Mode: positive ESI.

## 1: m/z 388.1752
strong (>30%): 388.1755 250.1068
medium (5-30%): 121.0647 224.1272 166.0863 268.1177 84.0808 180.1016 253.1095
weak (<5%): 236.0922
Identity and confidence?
The ion is C21H26NO6+. Confidence 0.90. Retention 3.0 min.
Annotated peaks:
  84.0808 C5H10N+
  121.0647 C8H9O+
  166.0863 C9H12NO2+
  180.1016 C10H14NO2+
  224.1272 C12H18NO3+
  236.0922 C12H14NO4+
  250.1068 C13H16NO4+
  253.1095 C16H15NO2+•
  268.1177 C13H18NO5+
  388.1755 C21H26NO6+ precursor

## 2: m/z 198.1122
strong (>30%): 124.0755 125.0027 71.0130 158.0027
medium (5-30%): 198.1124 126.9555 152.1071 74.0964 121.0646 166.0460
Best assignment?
The ion is C10H16NO3+. Confidence 0.98. Retention 3.0 min.
Annotated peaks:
  71.0130 C3H3O2+
  74.0964 C4H12N+
  121.0646 C8H9O+ loss of C2H7NO2
  124.0755 C7H10NO+ loss of C3H6O2
  152.1071 C9H14NO+ loss of CH2O2
  198.1124 C10H16NO3+ precursor

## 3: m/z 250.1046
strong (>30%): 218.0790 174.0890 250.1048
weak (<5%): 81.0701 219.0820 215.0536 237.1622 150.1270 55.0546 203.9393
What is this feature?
Ion C11H17NNaO4+, likely [M+Na]+ of C11H17NO4; structure open. Confidence 0.98. Retention 3.1 min.
Annotated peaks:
  174.0890 C9H13NNaO+ loss of C2H4O3
  218.0790 C10H13NNaO3+ loss of CH4O
  250.1048 C11H17NNaO4+ precursor

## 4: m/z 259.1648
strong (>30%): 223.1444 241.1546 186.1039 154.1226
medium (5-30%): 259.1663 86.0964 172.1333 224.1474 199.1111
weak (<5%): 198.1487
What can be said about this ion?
The ion is C12H23N2O4+. Confidence 0.99. Retention 3.1 min.
Annotated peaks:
  86.0964 C5H12N+
  154.1226 C9H16NO+
  172.1333 C9H18NO2+ loss of C3H5NO2
  198.1487 C11H20NO2+ loss of CH3NO2
  223.1444 C12H19N2O2+ loss of 2 H2O
  241.1546 C12H21N2O3+ loss of H2O
  259.1663 C12H23N2O4+ precursor

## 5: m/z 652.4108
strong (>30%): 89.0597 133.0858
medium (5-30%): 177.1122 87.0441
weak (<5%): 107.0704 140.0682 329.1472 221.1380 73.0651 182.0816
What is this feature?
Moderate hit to HO-PEG14-OH, OCCOCCOCCOCCOCCOCCOCCOCCOCCOCCOCCOCCOCCOCCO; C28H58O15 as [M+NH4]+. The formula is firmer than the structure. Retention 3.1 min.
Annotated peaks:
  73.0651 C4H9O+
  87.0441 C4H7O2+
  89.0597 C4H9O2+
  133.0858 C6H13O3+
  177.1122 C8H17O4+
  221.1380 C10H21O5+

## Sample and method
Sample origin: Rattus norvegicus
Mass spectrometer: maXis
Run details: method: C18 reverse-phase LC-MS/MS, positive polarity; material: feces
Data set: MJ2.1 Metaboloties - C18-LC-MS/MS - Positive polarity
Keywords: MJ2.1 metabolites
